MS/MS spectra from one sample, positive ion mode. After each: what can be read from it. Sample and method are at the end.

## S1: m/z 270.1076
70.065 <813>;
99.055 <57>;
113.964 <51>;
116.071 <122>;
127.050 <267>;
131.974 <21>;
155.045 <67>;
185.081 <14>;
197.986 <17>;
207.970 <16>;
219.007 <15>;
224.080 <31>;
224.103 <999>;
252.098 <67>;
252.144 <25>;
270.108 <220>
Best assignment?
C11H16N3O5+; most likely C11H15N3O5 as [M+H]+. No structure assigned. (p = 0.99). RT 5.0 min.
Structure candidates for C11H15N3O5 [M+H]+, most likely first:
- CN1CC(=O)N(CC(=O)N2CCCC2C(=O)O)C1=O, p=0.47
- none of these, p=0.53
Peak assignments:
- m/z 270.108 C11H16N3O5+ (precursor)
- m/z 252.098 C11H14N3O4+ (H2O lost)
- m/z 224.103 C10H14N3O3+ (CH2O2 lost)
- m/z 155.045 C6H7N2O3+ (C5H9NO2 lost)
- m/z 127.050 C5H7N2O2+ (C6H9NO3 lost)
- m/z 116.071 C5H10NO2+ (C6H6N2O3 lost)
- m/z 99.055 C4H7N2O+ (C7H9NO4 lost)
- m/z 70.065 C4H8N+

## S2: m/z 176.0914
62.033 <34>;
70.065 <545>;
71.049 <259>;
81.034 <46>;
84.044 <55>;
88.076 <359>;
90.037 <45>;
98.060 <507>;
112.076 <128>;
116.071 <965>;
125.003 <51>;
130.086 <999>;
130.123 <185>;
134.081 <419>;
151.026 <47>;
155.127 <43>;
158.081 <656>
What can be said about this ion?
Level 3: related to the [M+H]+ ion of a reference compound, CC(=O)NC(C(=O)O)C(C)O, with +CH2 (+14.0157 Da). Formula C7H13NO4, [M+H]+. Suggests one more CH2 (methylated form or homolog). The formula is firmer than the structure. RT 5.1 min.
Peak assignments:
- m/z 158.081 C7H12NO3+ (H2O lost)
- m/z 134.081 C5H12NO3+ (C2H2O lost)
- m/z 130.086 C6H12NO2+ (CH2O2 lost)
- m/z 116.071 C5H10NO2+ (C2H4O2 lost)
- m/z 112.076 C6H10NO+ (CH2O2 + H2O lost)
- m/z 98.060 C5H8NO+ (C2H6O3 lost)
- m/z 88.076 C4H10NO+ (C3H4O3 lost)
- m/z 84.044 C4H6NO+ (C3H8O3 lost)
- m/z 71.049 C4H7O+ (C3H7NO3 lost)
- m/z 70.065 C4H8N+ (C3H6O4 lost)

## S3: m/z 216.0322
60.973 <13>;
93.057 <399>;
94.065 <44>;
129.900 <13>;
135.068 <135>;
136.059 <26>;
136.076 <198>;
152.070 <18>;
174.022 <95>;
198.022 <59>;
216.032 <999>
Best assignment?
The ion is C8H10NO4S+. (p = 1.00). RT 5.0 min.
Peak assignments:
- m/z 216.032 C8H10NO4S+ (precursor)
- m/z 198.022 C8H8NO3S+ (H2O lost)
- m/z 174.022 C6H8NO3S+ (C2H2O lost)
- m/z 152.070 C8H10NO2+ (O2S lost)
- m/z 136.076 C8H10NO+ (SO3 lost)
- m/z 135.068 C8H9NO+•
- m/z 94.065 C6H8N+ (C2H2O4S lost)
- m/z 93.057 C6H7N+•

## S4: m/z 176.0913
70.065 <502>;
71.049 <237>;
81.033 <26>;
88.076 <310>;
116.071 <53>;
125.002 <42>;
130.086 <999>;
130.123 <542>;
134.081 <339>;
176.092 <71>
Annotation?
C7H14NO4+; most likely C7H13NO4 as [M+H]+. No structure assigned. (p = 0.95). RT 5.0 min.
Peak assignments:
- m/z 176.092 C7H14NO4+ (precursor)
- m/z 134.081 C5H12NO3+ (C2H2O lost)
- m/z 130.086 C6H12NO2+ (CH2O2 lost)
- m/z 116.071 C5H10NO2+ (C2H4O2 lost)
- m/z 88.076 C4H10NO+ (C3H4O3 lost)
- m/z 71.049 C4H7O+ (C3H7NO3 lost)
- m/z 70.065 C4H8N+ (C3H6O4 lost)

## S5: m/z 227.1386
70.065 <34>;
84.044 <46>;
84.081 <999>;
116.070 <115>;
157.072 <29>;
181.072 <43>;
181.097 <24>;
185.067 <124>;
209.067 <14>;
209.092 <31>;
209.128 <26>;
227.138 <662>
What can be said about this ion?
C11H19N2O3+; most likely C11H18N2O3 as [M+H]+. No structure assigned. Class: Carboxylic acids and derivatives. (p = 0.96). RT 4.9 min.
Structure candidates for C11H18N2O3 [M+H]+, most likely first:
- 1-(piperidine-2-carbonyl)pyrrolidine-2-carboxylic acid, O=C(O)C1CCCN1C(=O)C1CCCCN1, p=0.45
- CC1CCNC1C(=O)N1CCCC1C(=O)O, p=0.04
- none of these, p=0.51
Peak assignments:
- m/z 227.138 C11H19N2O3+ (precursor)
- m/z 116.070 C5H10NO2+ (C6H9NO lost)
- m/z 84.081 C5H10N+ (C6H9NO3 lost)
- m/z 84.044 C4H6NO+ (C7H13NO2 lost)

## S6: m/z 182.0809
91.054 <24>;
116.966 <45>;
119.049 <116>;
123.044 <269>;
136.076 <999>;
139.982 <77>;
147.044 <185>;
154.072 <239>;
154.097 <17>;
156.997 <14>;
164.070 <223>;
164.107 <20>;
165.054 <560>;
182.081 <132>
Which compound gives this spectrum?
Level 2: Tyrosine | C9H11NO3 | [M+H]+ | c1cc(O)ccc1CC(N)C(=O)O. RT 5.0 min.
Peak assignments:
- m/z 182.081 C9H12NO3+ (precursor)
- m/z 165.054 C9H9O3+ (NH3 lost)
- m/z 147.044 C9H7O2+ (H2O + NH3 lost)
- m/z 136.076 C8H10NO+ (CH2O2 lost)
- m/z 123.044 C7H7O2+ (C2H5NO lost)
- m/z 119.049 C8H7O+ (CH5NO2 lost)
- m/z 91.054 C7H7+ (C2H5NO3 lost)

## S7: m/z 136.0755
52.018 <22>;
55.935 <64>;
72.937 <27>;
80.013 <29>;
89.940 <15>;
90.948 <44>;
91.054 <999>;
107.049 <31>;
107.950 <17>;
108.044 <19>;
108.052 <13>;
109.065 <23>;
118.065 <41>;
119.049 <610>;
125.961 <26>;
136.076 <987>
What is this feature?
The ion is C8H10NO+. Possibly formed in the source. (p = 1.00). RT 5.0 min.
Peak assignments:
- m/z 136.076 C8H10NO+ (precursor)
- m/z 119.049 C8H7O+ (NH3 lost)
- m/z 118.065 C8H8N+ (H2O lost)
- m/z 91.054 C7H7+ (CH3NO lost)

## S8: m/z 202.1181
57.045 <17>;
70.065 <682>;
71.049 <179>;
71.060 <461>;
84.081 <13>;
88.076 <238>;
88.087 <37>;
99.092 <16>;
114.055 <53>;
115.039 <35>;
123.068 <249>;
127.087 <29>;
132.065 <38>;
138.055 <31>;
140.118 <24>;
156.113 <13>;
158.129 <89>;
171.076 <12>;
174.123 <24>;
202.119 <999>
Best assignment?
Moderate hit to 2-Oxo-5-(3,3-dimethylguanidine-1-yl)pentanoic acid, CN(C)C(=N)NCCCC(=O)C(=O)O; C8H15N3O3 as [M+H]+. The formula is firmer than the structure. RT 5.1 min.
Peak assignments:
- m/z 202.119 C8H16N3O3+ (precursor)
- m/z 174.123 C7H16N3O2+ (CO lost)
- m/z 158.129 C7H16N3O+ (CO2 lost)
- m/z 140.118 C7H14N3+ (CH2O3 lost)
- m/z 115.039 C5H7O3+ (C3H9N3 lost)
- m/z 114.055 C5H8NO2+ (C3H8N2O lost)
- m/z 88.087 C3H10N3+ (C5H6O3 lost)
- m/z 71.060 C3H7N2+ (C5H9NO3 lost)
- m/z 70.065 C4H8N+ (C4H8N2O3 lost)

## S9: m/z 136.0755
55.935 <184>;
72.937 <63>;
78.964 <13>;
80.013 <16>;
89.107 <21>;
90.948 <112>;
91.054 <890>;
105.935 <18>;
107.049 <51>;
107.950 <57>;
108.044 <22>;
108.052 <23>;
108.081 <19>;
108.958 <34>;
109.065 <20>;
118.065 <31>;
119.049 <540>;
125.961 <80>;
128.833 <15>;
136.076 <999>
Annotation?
The ion is C8H10NO+. Possibly formed in the source. (p = 1.00). RT 5.1 min.
Peak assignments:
- m/z 136.076 C8H10NO+ (precursor)
- m/z 119.049 C8H7O+ (NH3 lost)
- m/z 107.049 C7H7O+ (CH3N lost)
- m/z 91.054 C7H7+ (CH3NO lost)

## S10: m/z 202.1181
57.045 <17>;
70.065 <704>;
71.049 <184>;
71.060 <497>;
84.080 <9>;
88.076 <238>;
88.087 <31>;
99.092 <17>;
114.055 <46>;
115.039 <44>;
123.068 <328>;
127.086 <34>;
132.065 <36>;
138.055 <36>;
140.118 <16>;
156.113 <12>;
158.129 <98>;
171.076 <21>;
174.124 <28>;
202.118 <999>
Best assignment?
The ion is C8H16N3O3+. (p = 1.00). RT 4.9 min.
Peak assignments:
- m/z 202.118 C8H16N3O3+ (precursor)
- m/z 174.124 C7H16N3O2+ (CO lost)
- m/z 158.129 C7H16N3O+ (CO2 lost)
- m/z 138.055 C7H8NO2+ (CH8N2O lost)
- m/z 132.065 C5H10NO3+ (C3H6N2 lost)
- m/z 127.086 C6H11N2O+ (C2H5NO2 lost)
- m/z 123.068 C7H9NO+•
- m/z 115.039 C5H7O3+ (C3H9N3 lost)
- m/z 114.055 C5H8NO2+ (C3H8N2O lost)
- m/z 88.087 C3H10N3+ (C5H6O3 lost)
- m/z 88.076 C4H10NO+ (C4H6N2O2 lost)
- m/z 71.060 C3H7N2+ (C5H9NO3 lost)
- m/z 71.049 C4H7O+ (C4H9N3O2 lost)
- m/z 70.065 C4H8N+ (C4H8N2O3 lost)

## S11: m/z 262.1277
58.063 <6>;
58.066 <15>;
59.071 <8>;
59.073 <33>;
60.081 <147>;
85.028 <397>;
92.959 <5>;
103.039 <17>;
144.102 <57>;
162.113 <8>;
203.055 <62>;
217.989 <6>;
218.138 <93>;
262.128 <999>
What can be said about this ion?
CAR 4:1;O2, C11H19NO6, [M+H]+; acylcarnitine by its class-specific fragments. RT 5.0 min.
Peak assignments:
- m/z 262.128 C11H20NO6+ (precursor)
- m/z 218.138 C10H20NO4+ (CO2 lost)
- m/z 203.055 C8H11O6+ (C3H9N lost)
- m/z 144.102 C7H14NO2+ (C4H6O4 lost)
- m/z 103.039 C4H7O3+ (C7H13NO3 lost)
- m/z 85.028 C4H5O2+ (C7H15NO4 lost)
- m/z 60.081 C3H10N+

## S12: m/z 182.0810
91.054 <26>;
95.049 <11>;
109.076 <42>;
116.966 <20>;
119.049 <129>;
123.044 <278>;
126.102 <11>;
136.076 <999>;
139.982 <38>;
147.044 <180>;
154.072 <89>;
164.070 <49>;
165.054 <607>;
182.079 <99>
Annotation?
Neutral formula C9H11NO3 ([M+H]+); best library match Tyrosine, SMILES NC(Cc1ccc(O)cc1)C(=O)O. RT 5.2 min.
Peak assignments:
- m/z 182.079 C9H12NO3+ (precursor)
- m/z 165.054 C9H9O3+ (NH3 lost)
- m/z 147.044 C9H7O2+ (H2O + NH3 lost)
- m/z 136.076 C8H10NO+ (CH2O2 lost)
- m/z 123.044 C7H7O2+ (C2H5NO lost)
- m/z 119.049 C8H7O+ (CH5NO2 lost)
- m/z 95.049 C6H7O+ (C3H5NO2 lost)
- m/z 91.054 C7H7+ (C2H5NO3 lost)

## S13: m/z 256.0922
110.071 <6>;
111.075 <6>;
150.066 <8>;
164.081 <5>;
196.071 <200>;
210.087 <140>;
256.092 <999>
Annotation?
C10H14N3O5+; most likely C10H13N3O5 as [M+H]+. No structure assigned. (p = 0.99). RT 5.2 min.
Peak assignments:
- m/z 256.092 C10H14N3O5+ (precursor)
- m/z 210.087 C9H12N3O3+ (CH2O2 lost)
- m/z 196.071 C8H10N3O3+ (C2H4O2 lost)
- m/z 150.066 C7H8N3O+ (C3H6O4 lost)

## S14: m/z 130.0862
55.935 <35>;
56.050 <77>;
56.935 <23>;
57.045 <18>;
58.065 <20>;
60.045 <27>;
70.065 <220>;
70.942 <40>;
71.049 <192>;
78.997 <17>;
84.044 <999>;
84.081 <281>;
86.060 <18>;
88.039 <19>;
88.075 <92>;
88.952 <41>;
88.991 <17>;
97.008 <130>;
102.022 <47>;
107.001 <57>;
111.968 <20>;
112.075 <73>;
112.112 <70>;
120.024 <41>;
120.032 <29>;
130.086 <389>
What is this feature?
The ion is C6H12NO2+. (p = 1.00). RT 5.0 min.
Peak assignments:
- m/z 130.086 C6H12NO2+ (precursor)
- m/z 112.075 C6H10NO+ (H2O lost)
- m/z 88.075 C4H10NO+ (C2H2O lost)
- m/z 84.081 C5H10N+ (CH2O2 lost)
- m/z 84.044 C4H6NO+ (C2H6O lost)
- m/z 71.049 C4H7O+ (C2H5NO lost)
- m/z 70.065 C4H8N+ (C2H4O2 lost)
- m/z 56.050 C3H6N+ (C3H6O2 lost)

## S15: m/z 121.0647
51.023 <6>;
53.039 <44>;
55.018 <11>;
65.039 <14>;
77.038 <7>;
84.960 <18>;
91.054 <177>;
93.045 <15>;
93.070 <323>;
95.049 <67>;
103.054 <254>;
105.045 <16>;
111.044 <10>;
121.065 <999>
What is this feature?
The ion is C8H9O+. (p = 1.00). RT 5.1 min.
Peak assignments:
- m/z 121.065 C8H9O+ (precursor)
- m/z 103.054 C8H7+ (H2O lost)
- m/z 95.049 C6H7O+ (C2H2 lost)
- m/z 93.070 C7H9+ (CO lost)
- m/z 91.054 C7H7+ (CH2O lost)
- m/z 65.039 C5H5+ (C3H4O lost)
- m/z 53.039 C4H5+ (C4H4O lost)

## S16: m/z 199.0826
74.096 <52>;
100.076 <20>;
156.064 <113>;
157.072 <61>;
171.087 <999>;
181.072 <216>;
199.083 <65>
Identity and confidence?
C7H11N4O3+; most likely C7H10N4O3 as [M+H]+. No structure assigned. Class: Diazines. (p = 0.99). RT 5.1 min.
Structure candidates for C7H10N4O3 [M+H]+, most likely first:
- 6-Amino-5-(N-methylformylamino)-1-methyluracil, CN(C=O)c1c(N)n(C)c(=O)[nH]c1=O, p=0.10
- CN(C=O)c1c(N)[nH]c(=O)n(C)c1=O, p=0.06
- 6-Amino-5-formamido-1,3-dimethyluracil, Cn1c(N)c(NC=O)c(=O)n(C)c1=O, p=0.03
- none of these, p=0.81
Peak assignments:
- m/z 199.083 C7H11N4O3+ (precursor)
- m/z 181.072 C7H9N4O2+ (H2O lost)
- m/z 171.087 C6H11N4O2+ (CO lost)
- m/z 157.072 C5H9N4O2+ (C2H2O lost)
- m/z 156.064 C5H8N4O2+•

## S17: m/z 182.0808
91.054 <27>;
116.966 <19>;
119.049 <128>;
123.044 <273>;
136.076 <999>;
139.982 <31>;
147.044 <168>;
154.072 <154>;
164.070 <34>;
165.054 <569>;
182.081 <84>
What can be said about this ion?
C9H11NO3, seen as [M+H]+. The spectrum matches Tyrosine, NC(Cc1ccc(O)cc1)C(=O)O (MSI level 2). A positional isomer or stereoisomer could give the same spectrum. RT 4.9 min.
Peak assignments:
- m/z 182.081 C9H12NO3+ (precursor)
- m/z 165.054 C9H9O3+ (NH3 lost)
- m/z 147.044 C9H7O2+ (H2O + NH3 lost)
- m/z 136.076 C8H10NO+ (CH2O2 lost)
- m/z 123.044 C7H7O2+ (C2H5NO lost)
- m/z 119.049 C8H7O+ (CH5NO2 lost)
- m/z 91.054 C7H7+ (C2H5NO3 lost)

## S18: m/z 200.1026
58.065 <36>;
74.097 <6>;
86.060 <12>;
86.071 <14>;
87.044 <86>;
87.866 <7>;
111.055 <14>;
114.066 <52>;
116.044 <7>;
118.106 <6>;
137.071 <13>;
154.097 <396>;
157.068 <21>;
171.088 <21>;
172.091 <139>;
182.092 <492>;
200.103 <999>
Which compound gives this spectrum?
C8H14N3O3+; most likely C8H13N3O3 as [M+H]+. No structure assigned. (p = 0.96). RT 5.0 min.
Structure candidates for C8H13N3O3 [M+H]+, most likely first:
- 4-(2-imino-3-methyl-5-oxoimidazolidin-1-yl)butanoic acid, CN1CC(=O)N(CCCC(=O)O)C1=N, p=0.20
- CN1CC(=O)NC1=NCCCC(=O)O (in silico), p=0.03
- none of these, p=0.77
Peak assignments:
- m/z 200.103 C8H14N3O3+ (precursor)
- m/z 182.092 C8H12N3O2+ (H2O lost)
- m/z 154.097 C7H12N3O+ (CH2O2 lost)
- m/z 114.066 C4H8N3O+ (C4H6O2 lost)
- m/z 87.044 C4H7O2+ (C4H7N3O lost)
- m/z 58.065 C3H8N+ (C5H6N2O3 lost)

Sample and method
Sample origin: Homo sapiens
Method: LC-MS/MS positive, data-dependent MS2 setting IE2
Treatment: smokers
Material: urine
Dataset: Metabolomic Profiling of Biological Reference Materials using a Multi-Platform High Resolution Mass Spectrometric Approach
